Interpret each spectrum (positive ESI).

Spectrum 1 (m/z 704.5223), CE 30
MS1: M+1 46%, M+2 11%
{"masses": [563.503,95.085,564.506,81.070,97.101,109.101,265.252,83.085,111.117,123.117], "heights": [100,9,9,6,6,6,5,5,4,4], "ann": ["C36H67O4+","C7H11+","","C6H9+","C7H13+","C8H13+","C18H33O+","C6H11+","C8H15+","C9H15+"]}
-> Fragments are those of a phosphatidylethanolamine. Mass fits PE 33:1, C38H74NO8P, as [M+H]+. Retention time: 725 s.

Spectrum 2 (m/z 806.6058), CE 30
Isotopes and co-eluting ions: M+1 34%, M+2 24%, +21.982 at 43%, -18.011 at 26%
{"masses": [184.073,184.052,146.982,623.502,86.096,747.494,386.107,198.091], "heights": [100,5,5,4,3,3,2,2], "ann": ["C5H15NO4P+","","","","","","",""]}
-> Ion formula probably C47H85NO7P+. Retention time: 725 s.

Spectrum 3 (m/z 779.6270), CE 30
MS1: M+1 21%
{"masses": [184.073,185.077,124.999,86.096], "heights": [100,12,2,2], "ann": ["C5H15NO4P+","","",""]}
-> Ion C42H88N2O8P+, likely [M+NH4]+ of C42H84NO8P; structure open. Estimated probability 0.90. Retention time: 726 s.

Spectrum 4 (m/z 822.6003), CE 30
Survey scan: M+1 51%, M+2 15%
{"masses": [184.073,86.096], "heights": [100,3], "ann": ["C5H15NO4P+",""]}
-> Ion formula probably C47H85NO8P+. Retention time: 727 s.

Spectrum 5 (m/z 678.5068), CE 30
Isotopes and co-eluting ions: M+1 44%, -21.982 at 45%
{"masses": [537.487,95.085,538.491,109.101,81.070,123.117,97.101,85.101,83.085,239.237], "heights": [100,9,9,6,5,5,5,4,4,3], "ann": ["C34H65O4+","C7H11+","","C8H13+","C6H9+","C9H15+","C7H13+","","",""]}
-> Level 3: PE 31:0 | C36H72NO8P | [M+H]+. Retention time: 728 s.

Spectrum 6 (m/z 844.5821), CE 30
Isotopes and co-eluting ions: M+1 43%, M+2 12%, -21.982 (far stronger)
{"masses": [661.516,146.982,785.509,844.579,639.532,662.519,640.541,102.128,786.517,250.000], "heights": [100,90,43,26,22,9,5,5,4,4], "ann": ["","C2H5NaO4P+","C44H75NaO8P+ (loss of C3H9N)","C47H84NNaO8P+ (precursor)","","","","C6H16N+","",""]}
-> Ion C47H84NNaO8P+, likely [M+Na]+ of C47H84NO8P; structure open. Estimated probability 0.97. Retention time: 728 s.

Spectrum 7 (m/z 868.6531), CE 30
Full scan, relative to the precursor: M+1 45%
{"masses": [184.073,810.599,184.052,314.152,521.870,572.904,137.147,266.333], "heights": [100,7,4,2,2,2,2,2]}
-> No annotation. Retention time: 730 s.

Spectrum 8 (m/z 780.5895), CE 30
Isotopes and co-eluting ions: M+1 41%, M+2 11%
{"masses": [184.073,639.534,86.096], "heights": [100,3,2], "ann": ["C5H15NO4P+","",""]}
-> The ion is C45H83NO7P+. Class: Glycerophospholipids. Estimated probability 0.99. Retention time: 731 s.

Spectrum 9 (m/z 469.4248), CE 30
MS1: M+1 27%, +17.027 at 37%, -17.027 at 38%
{"masses": [97.101,182.074,111.117,58.937,190.814], "heights": [100,60,55,49,45], "ann": ["C7H13+","","C8H15+","",""]}
-> The ion is C29H57O4+. Estimated probability 0.94. Retention time: 731 s.

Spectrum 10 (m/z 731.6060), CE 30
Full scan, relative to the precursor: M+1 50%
{"masses": [184.073,563.503,86.096], "heights": [100,3,2], "ann": ["C5H15NO4P+","",""]}
-> [M+H]+ of SM 36:1;O2, C41H83N2O6P (rule-based lipid annotation). Sum composition; the individual chains are not resolved. Retention time: 733 s.

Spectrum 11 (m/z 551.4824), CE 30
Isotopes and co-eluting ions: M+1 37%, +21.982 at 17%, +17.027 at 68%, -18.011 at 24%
{"masses": [81.070,135.117,121.101,93.070,109.100,99.043,147.117,180.789], "heights": [100,67,61,54,51,50,46,40], "ann": ["C6H9+","C10H15+","C9H13+","C7H9+","C8H13+","C5H7O2+","C11H15+",""]}
-> Level 4: C38H63O2+. Retention time: 733 s.

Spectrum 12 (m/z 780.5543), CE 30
{"masses": [184.073,639.536,184.052,184.042,86.096,124.111], "heights": [100,13,4,2,2,2], "ann": ["C5H15NO4P+","","","","",""]}
-> The ion is C44H79NO8P+. Class: Glycerophospholipids. Estimated probability 0.98. Retention time: 735 s.

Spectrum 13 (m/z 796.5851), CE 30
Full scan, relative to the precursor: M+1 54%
{"masses": [184.073,146.982,627.534,86.096,613.509,796.577], "heights": [100,6,5,4,3,3], "ann": ["C5H15NO4P+","","C41H71O4+","C5H12N+","","C45H83NO8P+ (precursor)"]}
-> Ion C45H83NO8P+, likely [M+H]+ of C45H82NO8P; structure open. Estimated probability 0.96. Retention time: 736 s.

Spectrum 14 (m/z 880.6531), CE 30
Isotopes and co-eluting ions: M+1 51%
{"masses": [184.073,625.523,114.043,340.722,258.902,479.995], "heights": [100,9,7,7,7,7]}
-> Unassigned. Retention time: 736 s.

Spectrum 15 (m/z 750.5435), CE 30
{"masses": [184.073,361.272,185.076,186.078,390.279,95.086,648.217,567.804,128.976,218.279], "heights": [100,47,40,34,13,11,9,8,8,8], "ann": ["C5H15NO4P+","","","","C27H36NO+","C7H11+","","","",""]}
-> The ion is C43H77NO7P+. Estimated probability 0.96. Retention time: 737 s.

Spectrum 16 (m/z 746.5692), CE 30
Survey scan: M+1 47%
{"masses": [184.073,86.096], "heights": [100,2], "ann": ["C5H15NO4P+",""]}
-> Ion C41H81NO8P+, likely [M+H]+ of C41H80NO8P; structure open. Class: Glycerophospholipids. Estimated probability 0.94. Retention time: 737 s.

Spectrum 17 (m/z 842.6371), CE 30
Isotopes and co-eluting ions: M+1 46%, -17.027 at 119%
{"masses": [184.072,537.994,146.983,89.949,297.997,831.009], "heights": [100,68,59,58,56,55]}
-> Unknown. Retention time: 738 s.

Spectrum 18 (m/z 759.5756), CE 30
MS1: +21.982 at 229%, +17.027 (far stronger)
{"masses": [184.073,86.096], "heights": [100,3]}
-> Unknown. Retention time: 741 s.

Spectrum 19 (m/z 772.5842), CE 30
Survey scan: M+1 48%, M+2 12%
{"masses": [184.073,86.096], "heights": [100,2], "ann": ["C5H15NO4P+",""]}
-> Ion C43H83NO8P+, likely [M+H]+ of C43H82NO8P; structure open. Estimated probability 0.99. Retention time: 742 s.

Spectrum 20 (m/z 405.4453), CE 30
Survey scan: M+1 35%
{"masses": [97.101,71.085,111.117,57.070,85.101,69.070,83.085,277.932,55.936,117.001], "heights": [100,70,65,62,42,37,35,26,25,25], "ann": ["C7H13+","C5H11+","C8H15+","C4H9+","C6H13+","C5H9+","C6H11+","","",""]}
-> Level 4: C29H57+. Retention time: 742 s.

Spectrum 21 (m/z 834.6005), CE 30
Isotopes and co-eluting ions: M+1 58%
{"masses": [184.073], "heights": [100], "ann": ["C5H15NO4P+"]}
-> Level 3: PC 40:6 | C48H84NO8P | [M+H]+. Only the total of carbons and double bonds is known. Retention time: 743 s.

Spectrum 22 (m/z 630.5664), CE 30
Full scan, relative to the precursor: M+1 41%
{"masses": [97.101,111.116,125.132,83.085,71.085,85.101,69.070,113.059,139.148,131.070], "heights": [100,80,52,49,36,35,19,17,14,12], "ann": ["C7H13+","C8H15+","C9H17+","C6H11+","C5H11+","C6H13+","C5H9+","C6H9O2+","C10H19+","C6H11O3+"]}
-> The ion is C37H76NO6+. Estimated probability 0.95. Retention time: 745 s.

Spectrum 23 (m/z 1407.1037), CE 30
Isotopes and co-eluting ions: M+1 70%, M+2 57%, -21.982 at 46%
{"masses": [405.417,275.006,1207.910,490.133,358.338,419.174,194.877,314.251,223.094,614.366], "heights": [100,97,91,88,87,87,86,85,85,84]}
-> Unassigned. Retention time: 747 s.

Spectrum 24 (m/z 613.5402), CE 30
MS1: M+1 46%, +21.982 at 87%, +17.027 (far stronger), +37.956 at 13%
{"masses": [327.289,81.070,93.070,95.085,109.101,67.054,91.054,97.101,107.086,105.069], "heights": [100,73,72,63,49,38,38,35,35,34], "ann": ["C20H39O3+","C6H9+","C7H9+","C7H11+","C8H13+","C5H7+","C7H7+","C7H13+","C8H11+","C8H9+"]}
-> Ion formula probably C37H73O6+. Estimated probability 0.69. Retention time: 748 s.

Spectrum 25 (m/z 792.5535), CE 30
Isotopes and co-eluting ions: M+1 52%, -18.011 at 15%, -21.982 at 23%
{"masses": [651.535,367.320,95.085,652.541,97.101,109.101,328.266,119.086,184.073,131.086], "heights": [100,63,20,14,12,11,10,10,10,9], "ann": ["C43H71O4+","C23H43O3+","C7H11+","C39H75NO4P+","C7H13+","C8H13+","","C9H11+","C5H15NO4P+","C10H11+"]}
-> The ion is C45H79NO8P+. Estimated probability 1.00. Retention time: 749 s.

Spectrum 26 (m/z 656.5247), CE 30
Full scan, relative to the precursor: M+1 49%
{"masses": [337.273,201.164,81.070,359.256,95.085,109.101,267.210,119.085,131.085,159.116], "heights": [100,26,19,17,16,14,13,13,13,12], "ann": ["C21H37O3+","C15H21+","C6H9+","C23H35O3+","C7H11+","C8H13+","C20H27+","C9H11+","C10H11+","C12H15+"]}
-> Level 3: DG 18:2_20:5 | C41H66O5 | [M+NH4]+. Retention time: 749 s.

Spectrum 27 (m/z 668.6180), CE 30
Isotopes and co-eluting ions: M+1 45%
{"masses": [283.263,311.295,668.620,312.298,91.955,284.272,371.252], "heights": [100,88,27,17,13,12,11], "ann": ["C18H35O2+","C20H39O2+","C41H82NO5+ (precursor)","","","",""]}
-> Ion formula probably C41H82NO5+. Retention time: 750 s.

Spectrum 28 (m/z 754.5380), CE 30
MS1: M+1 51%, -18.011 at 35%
{"masses": [613.519,327.289,184.073,95.085,81.070,614.522,353.305,109.101,93.070,97.101], "heights": [100,39,18,13,10,9,9,9,8,6], "ann": ["C40H69O4+","C20H39O3+","C5H15NO4P+","C7H11+","C6H9+","","C22H41O3+","C8H13+","C7H9+","C7H13+"]}
-> The ion is C42H77NO8P+. Estimated probability 1.00. Retention time: 751 s.

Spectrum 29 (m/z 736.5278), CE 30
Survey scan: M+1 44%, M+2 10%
{"masses": [184.073,359.258,378.277,185.077,79.054,81.070,91.054,186.078,95.086,280.300], "heights": [100,48,29,28,10,10,10,9,9,7], "ann": ["C5H15NO4P+","C23H35O3+","C26H36NO+","","C6H7+","C6H9+","C7H7+","","C7H11+","C19H38N+"]}
-> The ion is C42H75NO7P+. Estimated probability 0.98. Retention time: 752 s.

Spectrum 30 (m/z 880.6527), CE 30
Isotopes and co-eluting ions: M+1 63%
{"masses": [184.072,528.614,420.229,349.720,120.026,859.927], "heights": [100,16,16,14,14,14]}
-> No annotation. Retention time: 753 s.

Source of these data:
Source: Caenorhabditis elegans
Mass spectrometer: Thermo Orbitrap ID-X Tribrid
Study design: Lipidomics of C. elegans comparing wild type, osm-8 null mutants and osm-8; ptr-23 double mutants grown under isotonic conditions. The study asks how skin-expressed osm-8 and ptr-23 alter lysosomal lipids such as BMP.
Run details: genotype: wild type; method: positive mode lipidomics, C18; time: day 1 adult; material: whole worms (day 1 adults); medium: NGM plates with OP50, 51 mM NaCl
Data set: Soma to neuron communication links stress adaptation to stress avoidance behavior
